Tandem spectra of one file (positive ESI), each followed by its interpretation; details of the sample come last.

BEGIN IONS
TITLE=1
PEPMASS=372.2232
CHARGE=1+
103.039 100 C4H7O3+
117.055 99 C5H9O3+
89.060 36 C4H9O2+
133.086 26
147.065 16 C6H11O4+
87.044 16 C4H7O2+
279.144 15 C12H23O7+ (loss of C3H11NO2)
150.128 13 C10H16N+
103.075 11 C5H11O2+
355.198 10
161.081 9 C7H13O4+
309.155 8 C13H25O8+ (loss of C2H9NO)
235.118 8
191.092 7 C8H15O5+
END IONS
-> Likely formula C15H30O9 ([M+NH4]+, ion C15H34NO9+). Confidence 0.84. Retention 209 s.
Chance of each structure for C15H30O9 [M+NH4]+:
O=C(O)CCOCCOCCOCCOCCOCCOCCO 0.14
COC(=O)COCCOCCOCCOCCOCCOCCO 0.08
O=COCCOCCOCCOCCOCCOCCOCCO (in silico) 0.05
other 0.73

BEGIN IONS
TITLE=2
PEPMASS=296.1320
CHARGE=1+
296.131 100 C15H22NO3S+ precursor
281.109 82 C14H19NO3S+•
88.076 41 C4H10NO+
181.068 19 C10H13OS+
128.107 7 C7H14NO+
166.045 6
146.073 4
209.064 4 C11H13O2S+ (loss of C4H9NO)
135.081 3
278.105 2
END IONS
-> Likely formula C15H21NO3S ([M+H]+, ion C15H22NO3S+). Likely class: Benzene and substituted derivatives. Confidence 0.99. Retention 159 s.
Chance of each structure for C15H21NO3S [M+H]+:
CS(=O)c1ccc(C(=O)C(C)(C)N2CCOCC2)cc1 (in silico) 0.22
other 0.78

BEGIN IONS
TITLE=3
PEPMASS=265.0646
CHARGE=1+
102.055 100 C4H8NO2+
120.081 61 C8H10N+
161.071 40 C9H9N2O+
247.068 17
247.141 15
86.097 14
219.147 10
146.027 9 C5H8NO2S+
173.096 9 C12H13O+ (loss of N2O2S)
221.056 9
219.059 8 C11H11N2OS+ (loss of CH2O2)
178.032 7 C9H8NOS+ (loss of C3H5NO2)
247.097 6
134.060 6 C8H8NO+
END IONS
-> Formula only (level 4): C12H12N2O3S, [M+H]+. Retention 190 s.

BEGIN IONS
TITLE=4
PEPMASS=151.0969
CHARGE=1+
89.060 100 C4H9O2+ (loss of C2H6O2)
87.004 23
87.044 22 C4H7O2+ (loss of C2H8O2)
113.964 11
131.974 6
151.097 4 C6H15O4+ precursor
107.070 4
95.086 3
105.070 3
END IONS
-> Likely formula C6H14O4 ([M+H]+, ion C6H15O4+). Likely class: Organooxygen compounds. Confidence 0.97. Retention 63 s.
Chance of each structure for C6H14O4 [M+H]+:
Triethylene glycol, OCCOCCOCCO 0.53
other 0.47

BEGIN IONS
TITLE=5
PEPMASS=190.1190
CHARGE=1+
190.119 100 C7H16N3O3+ precursor
130.098 22 C5H12N3O+ (loss of C2H4O2)
131.070 21 C6H11O3+ (loss of CH5N3)
116.071 15 C5H10NO2+ (loss of C2H6N2O)
101.060 14 C5H9O2+ (loss of C2H7N3O)
148.097 13 C6H14NO3+ (loss of CH2N2)
130.123 12
132.102 11 C6H14NO2+ (loss of CH2N2O)
88.076 9 C4H10NO+
130.087 9 C6H12NO2+ (loss of CH4N2O)
144.102 9
149.024 9
112.076 8 C6H10NO+ (loss of CH6N2O2)
172.097 7
END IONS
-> Likely formula C7H15N3O3 ([M+H]+, ion C7H16N3O3+). Confidence 0.73. Retention 56 s.

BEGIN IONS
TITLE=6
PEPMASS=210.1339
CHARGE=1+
103.075 100 C5H11O2+
103.039 42 C4H7O3+
117.091 14 C6H13O2+ (loss of C2H7NO3)
193.108 8 C8H17O5+ (loss of NH3)
91.076 6 C4H11O2+
121.086 5 C5H13O3+ (loss of C3H7NO2)
192.101 5
147.102 5 C7H15O3+ (loss of CH5NO2)
135.102 4 C6H15O3+ (loss of C2H5NO2)
131.070 4
193.144 4
150.091 3
178.086 3
164.107 3
END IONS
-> Likely formula C8H16O5 ([M+NH4]+, ion C8H20NO5+). Confidence 0.94. Retention 187 s.

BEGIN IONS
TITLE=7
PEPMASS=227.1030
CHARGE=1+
116.071 100 C5H10NO2+
84.045 49 C4H6NO+
227.104 49 C10H15N2O4+ precursor
181.098 22 C9H13N2O2+ (loss of CH2O2)
209.094 22
84.081 13 C5H10N+
181.135 9
93.070 8 C7H9+
167.070 8 C9H11O3+ (loss of CH4N2O)
107.086 7 C8H11+
209.129 6
121.101 6 C9H13+
149.096 6
121.065 6 C8H9O+
END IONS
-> Likely formula C10H14N2O4 ([M+H]+, ion C10H15N2O4+). Likely class: Carboxylic acids and derivatives. Confidence 0.84. Retention 103 s.

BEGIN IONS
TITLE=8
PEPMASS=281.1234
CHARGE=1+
117.055 100 C5H9O3+
103.039 21 C4H7O3+
103.075 19 C5H11O2+
87.044 5 C4H7O2+
101.060 3
161.081 3
263.142 3
END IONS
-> Likely formula C11H20O8 ([M+H]+, ion C11H21O8+). Likely class: Carboxylic acids and derivatives. Confidence 0.95. Retention 209 s.
Chance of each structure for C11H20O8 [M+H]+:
COC(=O)COCCOCCOCCOCC(=O)O 0.51
other 0.49

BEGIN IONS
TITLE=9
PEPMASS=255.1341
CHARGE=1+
255.135 100 C12H19N2O4+ precursor
134.097 56 C9H12N+
192.102 29 C11H14NO2+ (loss of CH5NO2)
209.129 28 C11H17N2O2+ (loss of CH2O2)
84.081 21 C5H10N+
197.129 17 C10H17N2O2+ (loss of C2H2O2)
237.126 13
191.120 11
146.097 9 C10H12N+
174.092 8 C11H12NO+ (loss of CH7NO3)
163.075 5 C10H11O2+ (loss of C2H8N2O2)
191.068 5
162.091 5 C10H12NO+ (loss of C2H7NO3)
130.086 5 C6H12NO2+
END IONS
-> Likely formula C12H18N2O4 ([M+H]+, ion C12H19N2O4+). Confidence 0.95. Retention 156 s.
Chance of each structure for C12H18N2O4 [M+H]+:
pyrraline, NC(CCCCn1c(C=O)ccc1CO)C(=O)O 0.09
NC(CCCCn1cccc1C(=O)CO)C(=O)O (in silico) 0.05
other 0.86

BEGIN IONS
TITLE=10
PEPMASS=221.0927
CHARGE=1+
175.087 100 C10H11N2O+ (loss of CH2O2)
221.093 74 C11H13N2O3+ precursor
158.060 56 C10H8NO+ (loss of CH5NO2)
157.076 47 C10H9N2+ (loss of CH2O2 + H2O)
203.082 47 C11H11N2O2+ (loss of H2O)
130.065 40 C9H8N+ (loss of C2H5NO3)
132.045 15 C8H6NO+ (loss of C3H7NO2)
133.032 13
161.060 12 C10H9O2+ (loss of CH4N2O)
175.112 11
88.040 11 C3H6NO2+
161.096 11
119.086 9 C9H11+
203.107 8
END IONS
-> Best ion formula, uncertain: C11H13N2O3+. Confidence 0.84. Retention 63 s.

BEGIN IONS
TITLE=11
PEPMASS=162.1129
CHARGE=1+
85.065 100 C5H9O+ (loss of C2H7NO2)
84.960 41
102.055 40 C4H8NO2+ (loss of C3H8O)
162.113 31 C7H16NO3+ precursor
88.039 23 C3H6NO2+ (loss of C4H10O)
102.091 18 C5H12NO+ (loss of C2H4O2)
84.081 18 C5H10N+ (loss of C2H6O3)
130.086 11 C6H12NO2+ (loss of CH4O)
84.045 9 C4H6NO+ (loss of C3H10O2)
102.970 9
98.060 7 C5H8NO+ (loss of C2H8O2)
144.066 7
86.060 6 C4H8NO+ (loss of C3H8O2)
112.076 6 C6H10NO+ (loss of CH6O2)
END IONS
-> The ion is C7H16NO3+. Confidence 0.99. Retention 54 s.

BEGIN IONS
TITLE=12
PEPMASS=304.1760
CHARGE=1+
304.176 100 C14H26NO6+ precursor
146.081 55 C6H12NO3+
262.166 52 C12H24NO5+ (loss of C2H2O)
245.129 13
85.029 12 C4H5O2+
86.060 12 C4H8NO+
143.071 8 C7H11O3+
125.060 7 C7H9O2+
154.098 7
244.156 6
269.102 6
88.076 6 C4H10NO+
246.135 6
99.044 5 C5H7O2+
END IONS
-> The ion is C14H26NO6+. Confidence 1.00. Retention 157 s.

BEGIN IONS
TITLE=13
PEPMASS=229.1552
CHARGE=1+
116.071 100 C5H10NO2+
86.097 58 C5H12N+
229.156 30 C11H21N2O3+ precursor
130.087 7 C6H12NO2+ (loss of C5H9NO)
212.129 7 C11H18NO3+ (loss of NH3)
211.111 4
183.077 4
183.114 4
109.065 4
165.055 4
137.060 4
169.086 4
115.075 3
212.093 3
END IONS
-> Likely formula C11H20N2O3 ([M+H]+, ion C11H21N2O3+). Likely class: Carboxylic acids and derivatives. Confidence 0.94. Retention 142 s.
Chance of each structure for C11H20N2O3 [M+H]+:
H-Ile-Pro-OH, CCC(C)C(N)C(=O)N1CCCC1C(=O)O 0.17
Leucylproline, CC(C)CC(N)C(=O)N1CCCC1C(=O)O 0.14
other 0.69

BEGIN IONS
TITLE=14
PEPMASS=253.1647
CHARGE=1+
89.060 100 C4H9O2+
133.086 30
177.113 6 C8H17O4+ (loss of C3H8O2)
87.044 6 C4H7O2+
195.124 6 C8H19O5+ (loss of C3H6O)
103.076 5 C5H11O2+
151.097 5 C6H15O4+
235.109 4
107.070 4 C4H11O3+
161.096 3
208.097 3
END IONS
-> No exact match. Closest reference: Tetraethyleneglycol monobutyl ether, CCCCOCCOCCOCCOCCO ([M+H]+ 251.1853), shifted by +1.9793 (+O -CH2). (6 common, 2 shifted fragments) So [M+H]+ of C11H24O6. Treat the relationship as a lead only. Retention 181 s.

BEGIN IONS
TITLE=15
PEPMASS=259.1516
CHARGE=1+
165.089 100 C6H9N6+ (loss of C3H10O3)
195.099 51 C7H11N6O+ (loss of C2H8O2)
151.073 22
227.125 15 C8H15N6O2+ (loss of CH4O)
END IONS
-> Likely formula C9H18N6O3 ([M+H]+, ion C9H19N6O3+). Likely class: Triazines. Confidence 0.97. Retention 183 s.
Chance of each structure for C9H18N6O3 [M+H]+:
COCNc1nc(NCOC)nc(NCOC)n1 0.45
COCNc1nc(N)nc(N(COC)COC)n1 0.24
other 0.31

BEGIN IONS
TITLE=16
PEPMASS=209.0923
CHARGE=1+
103.039 100 C4H7O3+
94.065 93 C6H8N+
87.044 91 C4H7O2+
146.060 68 C9H8NO+ (loss of CH5NO2)
192.066 65 C10H10NO3+ (loss of NH3)
174.055 44 C10H8NO2+ (loss of H2O + NH3)
136.076 43 C8H10NO+ (loss of C2H3NO2)
89.060 41 C4H9O2+
163.097 36
103.075 31
150.055 31 C8H8NO2+ (loss of C2H5NO)
120.045 22 C7H6NO+ (loss of C3H7NO2)
84.960 17
99.008 13 C4H3O3+
END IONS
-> Best structure, with high confidence: Kynurenine, Nc1ccccc1C(=O)CC(N)C(=O)O (C10H12N2O3, [M+H]+). Likely class: Organooxygen compounds. Confidence 0.95. Retention 93 s.
Chance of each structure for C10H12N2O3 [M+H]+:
Kynurenine, Nc1ccccc1C(=O)CC(N)C(=O)O 0.95
other 0.05

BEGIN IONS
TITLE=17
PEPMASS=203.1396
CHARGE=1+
84.081 100 C5H10N+
129.102 71 C6H13N2O+ (loss of C3H6O2)
203.139 65 C9H19N2O3+ precursor
140.107 46 C8H14NO+ (loss of CH5NO2)
126.091 33 C7H12NO+ (loss of C2H7NO2)
144.102 25 C7H14NO2+ (loss of C2H5NO)
86.097 21 C5H12N+
186.113 18 C9H16NO3+ (loss of NH3)
112.076 18 C6H10NO+ (loss of C3H9NO2)
101.060 13 C5H9O2+
131.057 12
100.076 12 C5H10NO+
100.051 12
143.034 12
END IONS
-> Likely formula C9H18N2O3 ([M+H]+, ion C9H19N2O3+). Likely class: Carboxylic acids and derivatives. Confidence 0.84. Retention 56 s.
Chance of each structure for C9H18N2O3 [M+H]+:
N(alpha)-acetyl-lysine methyl ester, COC(=O)C(CCCCN)NC(C)=O 0.17
N6-Propionyl-lysine, CCC(=O)NCCCCC(N)C(=O)O 0.10
6-amino-2-(propanoylamino)hexanoic acid, CCC(=O)NC(CCCCN)C(=O)O (in silico) 0.07
other 0.66

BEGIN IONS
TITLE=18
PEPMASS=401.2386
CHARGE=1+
83.049 100 C5H7O+
89.060 71 C4H9O2+
133.086 67
127.076 50 C7H11O2+
401.235 25 C17H37O10+ precursor
87.044 24 C4H7O2+
109.065 15 C7H9O+
101.060 13 C5H9O2+
117.055 13 C5H9O3+
102.056 12
115.075 12 C6H11O2+
84.081 9
86.097 9
215.128 8 C11H19O4+
END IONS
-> Likely formula C17H36O10 ([M+H]+, ion C17H37O10+). Confidence 0.92. Retention 210 s.

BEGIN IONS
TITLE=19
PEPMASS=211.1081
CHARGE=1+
211.108 100 C10H15N2O3+ precursor
152.071 32 C8H10NO2+ (loss of C2H5NO)
165.103 18 C9H13N2O+ (loss of CH2O2)
193.099 17
151.075 13 C9H11O2+ (loss of CH4N2O)
133.101 12
119.086 9 C9H11+ (loss of CH4N2O3)
137.060 9 C8H9O2+ (loss of C2H6N2O)
105.070 8 C8H9+
123.080 8 C8H11O+ (loss of C2H4N2O2)
81.070 8 C6H9+
109.101 8 C8H13+
165.091 8
151.112 7
END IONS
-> The ion is C10H15N2O3+. Confidence 0.98. Retention 77 s.

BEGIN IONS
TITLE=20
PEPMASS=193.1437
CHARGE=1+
117.091 100 C6H13O2+ (loss of C3H8O2)
103.076 65 C5H11O2+ (loss of C4H10O2)
103.039 56 C4H7O3+ (loss of C5H14O)
165.103 13
147.081 10
119.086 9
105.070 9 C8H9+ (loss of CH12O4)
87.044 9 C4H7O2+
133.101 9
91.054 8 C7H7+
87.081 8 C5H11O+
99.081 8 C6H11O+ (loss of C3H10O3)
89.060 7 C4H9O2+
161.054 7
END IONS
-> Likely formula C9H20O4 ([M+H]+, ion C9H21O4+). Likely class: Organooxygen compounds. Confidence 0.98. Retention 189 s.

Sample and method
Source given for the study: environmental samples
Mass spectrometer: Q Exactive
Material: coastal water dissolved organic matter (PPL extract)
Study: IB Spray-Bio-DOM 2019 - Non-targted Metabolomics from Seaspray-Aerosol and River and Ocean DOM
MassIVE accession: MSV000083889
